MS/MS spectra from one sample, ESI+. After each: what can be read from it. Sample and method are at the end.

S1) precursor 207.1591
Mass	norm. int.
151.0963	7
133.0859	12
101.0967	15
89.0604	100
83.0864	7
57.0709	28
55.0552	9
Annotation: Assigned ions: 89.0604 C4H9O2+, 57.0709 C4H9+. Best structure, with high confidence: Triethylene glycol monobutyl ether, CCCCOCCOCCOCCO (C10H22O4, [M+H]+). Class: Organooxygen compounds. Observed at 118 s.
Candidates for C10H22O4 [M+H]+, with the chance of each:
- Triethylene glycol monobutyl ether, CCCCOCCOCCOCCO (0.91)
- none of these (0.09)

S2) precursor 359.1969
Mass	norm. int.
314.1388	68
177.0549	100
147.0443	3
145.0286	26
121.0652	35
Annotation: Level 4: C20H26N2O4 | [M+H]+. Observed at 119 s.

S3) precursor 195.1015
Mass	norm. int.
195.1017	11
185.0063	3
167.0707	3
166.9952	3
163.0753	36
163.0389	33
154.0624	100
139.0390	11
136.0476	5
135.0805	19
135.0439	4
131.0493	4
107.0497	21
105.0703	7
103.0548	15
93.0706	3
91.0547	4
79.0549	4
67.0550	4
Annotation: Ion C11H15O3+, likely [M+H]+ of C11H14O3; structure open. Observed at 123 s.
Candidates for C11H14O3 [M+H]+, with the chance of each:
- Methoxyeugenol, C=CCc1cc(OC)c(O)c(OC)c1 (0.48)
- none of these (0.52)

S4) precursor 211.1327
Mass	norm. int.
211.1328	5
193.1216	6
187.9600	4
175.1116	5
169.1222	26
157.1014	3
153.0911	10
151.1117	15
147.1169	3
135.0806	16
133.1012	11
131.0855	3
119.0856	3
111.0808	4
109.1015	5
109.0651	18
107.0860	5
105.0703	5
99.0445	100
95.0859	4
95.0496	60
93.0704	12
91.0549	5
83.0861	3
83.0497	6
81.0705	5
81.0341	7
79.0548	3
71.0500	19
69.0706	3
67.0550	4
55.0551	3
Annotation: Level 3: related to the [M+H-H2O]+ ion of 4-[(1S,2R,4S)-1,2,4-trihydroxy-2,6,6-trimethylcyclohexyl]but-3-en-2-one, CC(=O)C=CC1(O)C(C)(C)CC(O)CC1(C)O, with -CH2 (-14.0157 Da). That gives C12H19O3+. The formula is firmer than the structure. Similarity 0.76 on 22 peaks. Observed at 124 s.

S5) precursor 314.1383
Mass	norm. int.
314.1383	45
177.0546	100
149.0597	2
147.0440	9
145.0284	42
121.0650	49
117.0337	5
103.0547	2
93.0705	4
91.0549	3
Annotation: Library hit: feruloyltyramine; C18H19NO4; [M+H]+; COc1cc(C=CC(=O)NCCc2ccc(O)cc2)ccc1O. Regioisomers cannot be ruled out by MS2. Compound class: Benzenoids / Phenols. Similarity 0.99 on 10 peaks. Observed at 125 s.

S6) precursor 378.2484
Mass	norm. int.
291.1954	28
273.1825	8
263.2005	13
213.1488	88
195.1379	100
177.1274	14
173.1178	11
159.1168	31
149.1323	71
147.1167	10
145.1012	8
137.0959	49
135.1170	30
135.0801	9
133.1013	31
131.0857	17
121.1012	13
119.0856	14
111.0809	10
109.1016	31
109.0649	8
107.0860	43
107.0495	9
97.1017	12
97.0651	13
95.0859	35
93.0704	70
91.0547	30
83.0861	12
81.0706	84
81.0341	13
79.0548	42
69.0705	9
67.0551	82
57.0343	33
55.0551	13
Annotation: Main product ions: 213.1488 C12H21O3+, 195.1379 C12H19O2+, 149.1323 C11H17+, 93.0704 C7H9+, 81.0706 C6H9+, 67.0551 C5H7+. Ion C18H36NO7+, likely [M+NH4]+ of C18H32O7; structure open. Observed at 127 s.

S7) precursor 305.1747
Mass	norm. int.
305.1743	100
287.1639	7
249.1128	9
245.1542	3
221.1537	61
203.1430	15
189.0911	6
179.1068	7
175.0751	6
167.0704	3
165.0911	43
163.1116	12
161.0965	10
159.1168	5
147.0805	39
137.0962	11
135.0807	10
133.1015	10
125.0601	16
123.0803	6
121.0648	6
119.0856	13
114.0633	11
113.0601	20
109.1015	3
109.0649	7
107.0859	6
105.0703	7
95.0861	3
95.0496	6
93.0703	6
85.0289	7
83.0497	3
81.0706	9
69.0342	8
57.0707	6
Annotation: The ion is C18H25O4+. Observed at 131 s.

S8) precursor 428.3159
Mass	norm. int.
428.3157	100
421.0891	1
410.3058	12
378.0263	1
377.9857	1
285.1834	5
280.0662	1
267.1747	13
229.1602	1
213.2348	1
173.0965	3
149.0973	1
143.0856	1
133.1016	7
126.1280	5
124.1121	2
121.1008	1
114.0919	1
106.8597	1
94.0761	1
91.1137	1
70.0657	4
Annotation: Fragments: 410.3058 C27H40NO2+, 267.1747 C19H23O+, 173.0965 C12H13O+, 133.1016 C10H13+, 126.1280 C8H16N+, 70.0657 C4H8N+. The ion is C27H42NO3+. Class: Steroids and steroid derivatives. Observed at 136 s.

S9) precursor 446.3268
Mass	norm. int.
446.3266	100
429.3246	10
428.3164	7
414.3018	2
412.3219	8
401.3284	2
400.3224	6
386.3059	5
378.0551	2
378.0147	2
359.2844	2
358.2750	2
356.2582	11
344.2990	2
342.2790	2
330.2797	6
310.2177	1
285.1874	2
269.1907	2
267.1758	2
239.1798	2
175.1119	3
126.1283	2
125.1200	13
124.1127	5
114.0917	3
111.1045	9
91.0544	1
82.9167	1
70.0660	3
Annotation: The ion is C27H44NO4+. Class: Steroids and steroid derivatives. Observed at 137 s.

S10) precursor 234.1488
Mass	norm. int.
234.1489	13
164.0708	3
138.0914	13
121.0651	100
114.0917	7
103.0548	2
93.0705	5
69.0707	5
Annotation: The ion is C14H20NO2+. Class: Phenols. Observed at 141 s.

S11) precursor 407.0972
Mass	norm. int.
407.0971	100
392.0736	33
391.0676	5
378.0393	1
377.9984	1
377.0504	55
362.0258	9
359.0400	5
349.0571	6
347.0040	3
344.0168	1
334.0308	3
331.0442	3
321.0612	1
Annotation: Ion C19H19O10+, likely [M+H]+ of C19H18O10; structure open. Class: Flavonoids. Observed at 143 s.

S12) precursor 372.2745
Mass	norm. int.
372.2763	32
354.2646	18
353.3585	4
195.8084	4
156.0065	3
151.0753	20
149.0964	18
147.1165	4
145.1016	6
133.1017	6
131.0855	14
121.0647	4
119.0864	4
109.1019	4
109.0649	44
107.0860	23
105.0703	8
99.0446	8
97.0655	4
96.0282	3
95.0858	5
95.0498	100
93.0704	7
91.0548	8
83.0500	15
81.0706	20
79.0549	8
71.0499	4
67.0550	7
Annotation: Fragment formulas: 151.0753 C9H11O2+, 109.0649 C7H9O+, 107.0860 C8H11+, 95.0498 C6H7O+. The ion is C20H38NO5+. Observed at 151 s.

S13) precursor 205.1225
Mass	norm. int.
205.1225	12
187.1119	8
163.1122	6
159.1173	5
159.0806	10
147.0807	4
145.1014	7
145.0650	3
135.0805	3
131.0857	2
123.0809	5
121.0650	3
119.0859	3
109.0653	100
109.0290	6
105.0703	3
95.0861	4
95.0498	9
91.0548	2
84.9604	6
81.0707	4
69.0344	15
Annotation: The ion is C13H17O2+. Observed at 153 s.

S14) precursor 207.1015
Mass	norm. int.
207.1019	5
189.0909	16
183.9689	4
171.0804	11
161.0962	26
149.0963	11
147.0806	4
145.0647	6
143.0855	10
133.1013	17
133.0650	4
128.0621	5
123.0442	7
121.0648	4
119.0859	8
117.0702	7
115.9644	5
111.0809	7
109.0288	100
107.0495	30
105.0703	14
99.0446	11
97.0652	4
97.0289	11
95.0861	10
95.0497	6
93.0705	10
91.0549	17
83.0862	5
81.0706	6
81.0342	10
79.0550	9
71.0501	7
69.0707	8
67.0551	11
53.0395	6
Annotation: The ion is C12H15O3+. Observed at 156 s.

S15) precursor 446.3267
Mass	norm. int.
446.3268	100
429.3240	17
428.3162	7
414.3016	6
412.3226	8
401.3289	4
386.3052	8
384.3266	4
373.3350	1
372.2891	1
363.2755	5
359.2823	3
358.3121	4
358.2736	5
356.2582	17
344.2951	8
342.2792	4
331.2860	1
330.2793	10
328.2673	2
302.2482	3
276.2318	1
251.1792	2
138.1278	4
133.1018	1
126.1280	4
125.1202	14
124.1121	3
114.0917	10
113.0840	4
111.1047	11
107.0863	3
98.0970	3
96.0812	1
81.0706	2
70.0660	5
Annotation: The ion is C27H44NO4+. Class: Steroids and steroid derivatives. Observed at 160 s.

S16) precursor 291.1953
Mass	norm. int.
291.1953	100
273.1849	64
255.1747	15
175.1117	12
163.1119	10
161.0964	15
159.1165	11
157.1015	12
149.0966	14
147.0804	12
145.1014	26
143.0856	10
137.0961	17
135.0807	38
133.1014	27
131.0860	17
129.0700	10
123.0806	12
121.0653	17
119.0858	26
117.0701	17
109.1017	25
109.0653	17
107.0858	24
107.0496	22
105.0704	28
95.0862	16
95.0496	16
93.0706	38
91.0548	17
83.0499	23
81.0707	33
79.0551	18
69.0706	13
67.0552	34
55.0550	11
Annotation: Main product ions: 273.1849 C18H25O2+, 135.0807 C9H11O+, 105.0704 C8H9+, 93.0706 C7H9+, 81.0707 C6H9+, 67.0552 C5H7+. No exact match. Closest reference: Prostaglandin A1, CCCCCC(O)C=CC1C=CC(=O)C1CCCCCCC(=O)O ([M+H-H2O]+ 319.2268), shifted by -28.0313 (-C2H4). Ion formula C18H27O3+. The link is tentative. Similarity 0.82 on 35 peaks. Observed at 162 s.

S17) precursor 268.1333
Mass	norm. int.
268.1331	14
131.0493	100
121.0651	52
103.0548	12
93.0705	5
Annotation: Fragments: 131.0493 C9H7O+, 121.0651 C8H9O+. The ion is C17H18NO2+. Class: Cinnamic acids and derivatives. Observed at 162 s.

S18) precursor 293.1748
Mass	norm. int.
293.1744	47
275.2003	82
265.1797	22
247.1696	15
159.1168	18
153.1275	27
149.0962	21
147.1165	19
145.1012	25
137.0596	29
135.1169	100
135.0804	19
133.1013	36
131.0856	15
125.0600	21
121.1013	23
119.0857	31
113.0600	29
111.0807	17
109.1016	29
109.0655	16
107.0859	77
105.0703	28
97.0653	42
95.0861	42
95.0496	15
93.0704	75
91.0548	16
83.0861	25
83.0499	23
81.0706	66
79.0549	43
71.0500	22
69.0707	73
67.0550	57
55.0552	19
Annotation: The ion is C17H25O4+. Observed at 164 s.

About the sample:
Organism or sample type: Solanum melongena
Acquired on: Q Exactive
This injection: method: Q Exactive, reverse phase C18, ESI positive; extract: ethyl acetate (100%); material: leaves
Project: sdiv ecometabolomics toydataset
